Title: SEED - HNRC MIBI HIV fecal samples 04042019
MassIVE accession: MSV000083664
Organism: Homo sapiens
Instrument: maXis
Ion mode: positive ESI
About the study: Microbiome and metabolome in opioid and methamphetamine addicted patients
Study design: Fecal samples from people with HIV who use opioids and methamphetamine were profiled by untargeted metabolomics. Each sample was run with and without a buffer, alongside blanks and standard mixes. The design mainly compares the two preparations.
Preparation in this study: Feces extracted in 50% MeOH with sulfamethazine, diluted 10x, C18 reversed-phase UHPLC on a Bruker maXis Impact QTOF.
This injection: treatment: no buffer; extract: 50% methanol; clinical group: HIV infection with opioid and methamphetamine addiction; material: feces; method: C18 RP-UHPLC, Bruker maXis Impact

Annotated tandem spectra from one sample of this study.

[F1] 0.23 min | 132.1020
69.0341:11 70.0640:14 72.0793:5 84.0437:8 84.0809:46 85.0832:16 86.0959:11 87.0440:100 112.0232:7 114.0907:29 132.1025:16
Composition C6H14NO2+; not identified further. Confidence 1.00.
Peak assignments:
  69.0341: C4H5O+
  70.0640: C4H8N+
  72.0793: C4H10N+
  84.0437: C4H6NO+
  84.0809: C5H10N+
  86.0959: C5H12N+
  87.0440: C4H7O2+
  114.0907: C6H12NO+
  132.1025: C6H14NO2+ precursor

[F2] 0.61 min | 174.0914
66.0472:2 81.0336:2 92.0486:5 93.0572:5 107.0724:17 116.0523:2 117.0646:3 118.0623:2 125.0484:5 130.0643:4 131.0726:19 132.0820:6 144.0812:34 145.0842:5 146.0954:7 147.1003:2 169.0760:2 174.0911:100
Composition C11H12NO+; not identified further. Confidence 0.99.
Chance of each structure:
  C[n+]1cccc(Cc2ccco2)c1 as [M]+ (in silico) (0.06)
  5-(furan-2-ylmethyl)-2-methylpyridine, Cc1ccc(Cc2ccco2)cn1 as [M+H]+ (0.04)
  none of these (0.90)
Peak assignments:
  81.0336: C5H5O+
  92.0486: C6H6N+
  130.0643: C9H8N+
  132.0820: C9H10N+
  144.0812: C10H10N+
  146.0954: C10H12N+
  174.0911: C11H12NO+ precursor

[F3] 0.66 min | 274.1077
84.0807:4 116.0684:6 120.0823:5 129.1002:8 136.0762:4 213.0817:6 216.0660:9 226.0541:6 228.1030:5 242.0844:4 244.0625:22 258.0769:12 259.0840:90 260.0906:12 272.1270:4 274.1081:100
Likely formula C15H15NO4 ([M+H]+, ion C15H16NO4+). Confidence 0.95.
Peak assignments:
  84.0807: C5H10N+
  136.0762: C8H10NO+
  216.0660: C12H10NO3+
  228.1030: C14H14NO2+
  244.0625: C13H10NO4+
  258.0769: C14H12NO4+
  260.0906: C14H14NO4+
  274.1081: C15H16NO4+ precursor

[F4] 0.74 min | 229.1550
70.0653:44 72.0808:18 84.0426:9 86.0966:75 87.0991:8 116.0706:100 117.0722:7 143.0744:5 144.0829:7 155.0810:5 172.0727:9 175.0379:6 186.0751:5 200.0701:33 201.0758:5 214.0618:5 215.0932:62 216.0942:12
Likely formula C11H20N2O3 ([M+H]+, ion C11H21N2O3+). Likely class: Carboxylic acids and derivatives. Confidence 0.93.
Chance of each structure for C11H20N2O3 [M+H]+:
  Leucylproline, CC(C)CC(N)C(=O)N1CCCC1C(=O)O (0.16)
  H-Ile-Pro-OH, CCC(C)C(N)C(=O)N1CCCC1C(=O)O (0.11)
  none of these (0.73)
Peak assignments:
  70.0653: C4H8N+
  72.0808: C4H10N+
  86.0966: C5H12N+
  116.0706: C5H10NO2+
  155.0810: C7H11N2O2+

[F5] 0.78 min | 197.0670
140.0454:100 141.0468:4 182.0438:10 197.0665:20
Neutral formula C7H8N4O3 ([M+H]+); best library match 1,7-dimethyluric acid, SMILES Cn1c(=O)[nH]c2[nH]c(=O)n(C)c2c1=O.
Peak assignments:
  140.0454: C5H6N3O2+
  197.0665: C7H9N4O3+ precursor

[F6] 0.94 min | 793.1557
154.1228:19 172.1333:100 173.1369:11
Unassigned.

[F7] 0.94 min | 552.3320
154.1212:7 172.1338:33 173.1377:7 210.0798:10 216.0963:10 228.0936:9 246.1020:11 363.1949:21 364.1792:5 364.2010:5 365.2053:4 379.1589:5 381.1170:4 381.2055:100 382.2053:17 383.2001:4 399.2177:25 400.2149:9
Not annotated.

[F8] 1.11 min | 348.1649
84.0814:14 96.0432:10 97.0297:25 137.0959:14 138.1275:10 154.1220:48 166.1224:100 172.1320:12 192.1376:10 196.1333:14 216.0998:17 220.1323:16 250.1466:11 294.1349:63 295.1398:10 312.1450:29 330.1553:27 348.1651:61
Composition C15H26NO8+; not identified further. Confidence 0.98.
Peak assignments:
  84.0814: C5H10N+
  96.0432: C5H6NO+
  97.0297: C5H5O2+
  137.0959: C9H13O+
  138.1275: C9H16N+
  154.1220: C9H16NO+
  166.1224: C10H16NO+
  172.1320: C9H18NO2+
  192.1376: C12H18NO+
  196.1333: C11H18NO2+
  220.1323: C13H18NO2+
  294.1349: C15H20NO5+
  312.1450: C15H22NO6+
  330.1553: C15H24NO7+
  348.1651: C15H26NO8+ precursor

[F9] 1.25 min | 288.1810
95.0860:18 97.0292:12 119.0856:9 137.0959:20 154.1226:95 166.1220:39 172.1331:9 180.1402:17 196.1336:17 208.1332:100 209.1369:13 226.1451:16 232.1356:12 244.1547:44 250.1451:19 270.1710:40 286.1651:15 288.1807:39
Likely formula C14H25NO5 ([M+H]+, ion C14H26NO5+). Confidence 0.96.
Peak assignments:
  95.0860: C7H11+
  97.0292: C5H5O2+
  119.0856: C9H11+
  137.0959: C9H13O+
  154.1226: C9H16NO+
  166.1220: C10H16NO+
  172.1331: C9H18NO2+
  196.1336: C11H18NO2+
  208.1332: C12H18NO2+
  226.1451: C12H20NO3+
  244.1547: C12H22NO4+
  270.1710: C14H24NO4+
  288.1807: C14H26NO5+ precursor

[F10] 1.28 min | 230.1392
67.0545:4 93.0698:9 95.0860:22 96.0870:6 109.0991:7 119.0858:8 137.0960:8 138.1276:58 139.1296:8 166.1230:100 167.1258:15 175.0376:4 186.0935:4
Likely formula C11H19NO4 ([M+H]+, ion C11H20NO4+). Likely class: Carboxylic acids and derivatives. Confidence 0.96.
Chance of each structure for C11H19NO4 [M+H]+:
  O=C(O)CNCC1(CC(=O)O)CCCCC1 (in silico) (0.17)
  none of these (0.83)
Peak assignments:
  67.0545: C5H7+
  93.0698: C7H9+
  95.0860: C7H11+
  119.0858: C9H11+
  137.0960: C9H13O+
  138.1276: C9H16N+
  166.1230: C10H16NO+

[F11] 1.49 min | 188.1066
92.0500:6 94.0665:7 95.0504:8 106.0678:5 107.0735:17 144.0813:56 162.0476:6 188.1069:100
Composition C12H14NO+; not identified further. Confidence 0.95.
Peak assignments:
  92.0500: C6H6N+
  94.0665: C6H8N+
  95.0504: C6H7O+
  144.0813: C10H10N+
  188.1069: C12H14NO+ precursor

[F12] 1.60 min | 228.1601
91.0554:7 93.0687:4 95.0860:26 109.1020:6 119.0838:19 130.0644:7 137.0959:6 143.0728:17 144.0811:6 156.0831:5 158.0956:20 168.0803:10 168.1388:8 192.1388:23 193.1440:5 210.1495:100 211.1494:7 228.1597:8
Likely formula C12H21NO3 ([M+H]+, ion C12H22NO3+). Confidence 0.82.
Peak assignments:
  91.0554: C7H7+
  93.0687: C7H9+
  95.0860: C7H11+
  109.1020: C8H13+
  130.0644: C9H8N+
  137.0959: C9H13O+
  144.0811: C10H10N+
  158.0956: C11H12N+
  168.1388: C10H18NO+
  192.1388: C12H18NO+
  210.1495: C12H20NO2+
  228.1597: C12H22NO3+ precursor

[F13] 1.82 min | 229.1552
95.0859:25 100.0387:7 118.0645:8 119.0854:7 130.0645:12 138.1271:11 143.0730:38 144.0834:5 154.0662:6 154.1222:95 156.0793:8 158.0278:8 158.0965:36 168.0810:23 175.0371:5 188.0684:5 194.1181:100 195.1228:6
Likely formula C11H20N2O3 ([M+H]+, ion C11H21N2O3+). Likely class: Carboxylic acids and derivatives. Confidence 0.91.
Chance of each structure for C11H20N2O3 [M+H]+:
  2-[1-[[(2-aminoacetyl)amino]methyl]cyclohexyl]acetic acid, NCC(=O)NCC1(CC(=O)O)CCCCC1 (0.27)
  none of these (0.73)
Peak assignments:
  95.0859: C7H11+
  100.0387: C4H6NO2+
  118.0645: C8H8N+
  119.0854: C9H11+
  130.0645: C9H8N+
  138.1271: C9H16N+
  154.1222: C9H16NO+
  158.0965: C11H12N+
  194.1181: C11H16NO2+

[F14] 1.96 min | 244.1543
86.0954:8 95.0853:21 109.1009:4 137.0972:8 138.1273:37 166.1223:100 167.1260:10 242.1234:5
Composition C12H22NO4+; not identified further. Likely class: Carboxylic acids and derivatives. Confidence 1.00.
Peak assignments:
  86.0954: C5H12N+
  95.0853: C7H11+
  109.1009: C8H13+
  137.0972: C9H13O+
  138.1273: C9H16N+
  166.1223: C10H16NO+

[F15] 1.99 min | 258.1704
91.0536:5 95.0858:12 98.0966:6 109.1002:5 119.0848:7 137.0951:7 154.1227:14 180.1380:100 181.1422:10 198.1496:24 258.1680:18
Likely formula C13H23NO4 ([M+H]+, ion C13H24NO4+). Confidence 0.97.
Chance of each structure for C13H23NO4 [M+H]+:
  COC(=O)C(C)NCC1(CC(=O)O)CCCCC1 (in silico) (0.19)
  none of these (0.81)
Peak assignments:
  91.0536: C7H7+
  95.0858: C7H11+
  98.0966: C6H12N+
  109.1002: C8H13+
  119.0848: C9H11+
  137.0951: C9H13O+
  154.1227: C9H16NO+
  180.1380: C11H18NO+
  198.1496: C11H20NO2+
  258.1680: C13H24NO4+ precursor

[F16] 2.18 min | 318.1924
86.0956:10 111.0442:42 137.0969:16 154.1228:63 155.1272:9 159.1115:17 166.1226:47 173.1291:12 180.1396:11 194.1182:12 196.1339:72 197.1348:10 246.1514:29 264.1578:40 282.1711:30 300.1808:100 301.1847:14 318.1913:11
Likely formula C15H27NO6 ([M+H]+, ion C15H28NO6+). Confidence 0.94.
Peak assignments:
  86.0956: C5H12N+
  111.0442: C6H7O2+
  137.0969: C9H13O+
  154.1228: C9H16NO+
  166.1226: C10H16NO+
  180.1396: C11H18NO+
  196.1339: C11H18NO2+
  264.1578: C15H22NO3+
  282.1711: C15H24NO4+
  300.1808: C15H26NO5+
  318.1913: C15H28NO6+ precursor

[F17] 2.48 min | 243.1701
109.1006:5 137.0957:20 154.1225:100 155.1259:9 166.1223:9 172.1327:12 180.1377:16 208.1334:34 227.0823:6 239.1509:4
Composition C12H23N2O3+; not identified further. Confidence 0.99.
Chance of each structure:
  CC(N)C(=O)NCC1(CC(=O)O)CCCCC1 as [M+H]+ (0.09)
  2-[1-[(prop-2-enoylamino)methyl]cyclohexyl]acetic acid, C=CC(=O)NCC1(CC(=O)O)CCCCC1 as [M+NH4]+ (0.06)
  none of these (0.85)
Peak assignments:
  109.1006: C8H13+
  137.0957: C9H13O+
  154.1225: C9H16NO+
  166.1223: C10H16NO+
  172.1327: C9H18NO2+
  180.1377: C11H18NO+
  208.1334: C12H18NO2+

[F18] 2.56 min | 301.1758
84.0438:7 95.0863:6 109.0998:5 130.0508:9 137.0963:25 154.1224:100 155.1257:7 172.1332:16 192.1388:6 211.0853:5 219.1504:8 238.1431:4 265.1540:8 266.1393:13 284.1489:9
Likely formula C14H24N2O5 ([M+H]+, ion C14H25N2O5+). Confidence 0.97.
Chance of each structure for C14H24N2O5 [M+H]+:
  NC(CCC(=O)NCC1(CC(=O)O)CCCCC1)C(=O)O (in silico) (0.22)
  none of these (0.78)
Peak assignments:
  84.0438: C4H6NO+
  95.0863: C7H11+
  109.0998: C8H13+
  130.0508: C5H8NO3+
  137.0963: C9H13O+
  154.1224: C9H16NO+
  172.1332: C9H18NO2+
  192.1388: C12H18NO+
  219.1504: C13H19N2O+
  238.1431: C13H20NO3+
  265.1540: C14H21N2O3+
  266.1393: C14H20NO4+
  284.1489: C14H22NO5+

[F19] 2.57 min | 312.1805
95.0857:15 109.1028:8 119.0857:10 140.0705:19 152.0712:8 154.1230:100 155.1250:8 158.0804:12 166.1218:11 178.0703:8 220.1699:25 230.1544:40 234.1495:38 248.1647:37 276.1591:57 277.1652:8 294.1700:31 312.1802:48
Composition C16H26NO5+; not identified further. Confidence 0.99.
Peak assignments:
  95.0857: C7H11+
  119.0857: C9H11+
  140.0705: C7H10NO2+
  152.0712: C8H10NO2+
  154.1230: C9H16NO+
  158.0804: C7H12NO3+
  166.1218: C10H16NO+
  178.0703: C6H12NO5+
  220.1699: C14H22NO+
  230.1544: C15H20NO+
  234.1495: C14H20NO2+
  248.1647: C15H22NO2+
  276.1591: C16H22NO3+
  294.1700: C16H24NO4+
  312.1802: C16H26NO5+ precursor

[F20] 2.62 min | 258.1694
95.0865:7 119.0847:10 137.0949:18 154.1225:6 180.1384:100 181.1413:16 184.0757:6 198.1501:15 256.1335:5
Likely formula C13H23NO4 ([M+H]+, ion C13H24NO4+). Confidence 0.97.
Chance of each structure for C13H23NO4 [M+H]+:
  COC(=O)C(C)NCC1(CC(=O)O)CCCCC1 (in silico) (0.19)
  none of these (0.81)
Peak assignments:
  95.0865: C7H11+
  119.0847: C9H11+
  137.0949: C9H13O+
  154.1225: C9H16NO+
  180.1384: C11H18NO+
  198.1501: C11H20NO2+

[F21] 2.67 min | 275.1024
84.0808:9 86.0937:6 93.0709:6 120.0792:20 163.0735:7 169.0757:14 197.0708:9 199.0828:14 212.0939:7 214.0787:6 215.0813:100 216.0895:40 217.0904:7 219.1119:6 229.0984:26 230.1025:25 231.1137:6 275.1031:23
Likely formula C14H14N2O4 ([M+H]+, ion C14H15N2O4+). Confidence 0.77.
Peak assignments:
  84.0808: C5H10N+
  93.0709: C7H9+
  169.0757: C11H9N2+
  197.0708: C12H9N2O+
  215.0813: C12H11N2O2+
  219.1119: C12H15N2O2+
  229.0984: C13H13N2O2+
  231.1137: C13H15N2O2+
  275.1031: C14H15N2O4+ precursor

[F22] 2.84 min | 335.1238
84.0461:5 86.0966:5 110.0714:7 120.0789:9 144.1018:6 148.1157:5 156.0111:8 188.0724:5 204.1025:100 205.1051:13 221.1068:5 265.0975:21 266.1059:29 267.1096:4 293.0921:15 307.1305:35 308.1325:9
Unassigned.

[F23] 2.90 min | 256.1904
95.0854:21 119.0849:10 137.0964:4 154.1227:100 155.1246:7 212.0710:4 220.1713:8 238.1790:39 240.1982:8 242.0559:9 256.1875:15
Likely formula C14H25NO3 ([M+H]+, ion C14H26NO3+). Confidence 0.96.
Peak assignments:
  95.0854: C7H11+
  119.0849: C9H11+
  137.0964: C9H13O+
  154.1227: C9H16NO+
  220.1713: C14H22NO+
  238.1790: C14H24NO2+

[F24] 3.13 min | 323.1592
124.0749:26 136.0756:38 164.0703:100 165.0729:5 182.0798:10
Composition C16H23N2O5+; not identified further. Confidence 0.98.
Peak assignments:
  124.0749: C7H10NO+
  136.0756: C8H10NO+
  164.0703: C9H10NO2+
  182.0798: C9H12NO3+

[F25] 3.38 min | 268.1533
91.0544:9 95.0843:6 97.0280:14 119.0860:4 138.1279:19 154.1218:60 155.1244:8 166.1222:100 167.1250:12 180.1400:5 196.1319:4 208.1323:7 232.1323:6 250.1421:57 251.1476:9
Likely formula C14H21NO4 ([M+H]+, ion C14H22NO4+). Confidence 0.95.
Peak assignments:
  91.0544: C7H7+
  95.0843: C7H11+
  97.0280: C5H5O2+
  119.0860: C9H11+
  138.1279: C9H16N+
  154.1218: C9H16NO+
  166.1222: C10H16NO+
  196.1319: C11H18NO2+
  208.1323: C12H18NO2+
  232.1323: C14H18NO2+
  250.1421: C14H20NO3+
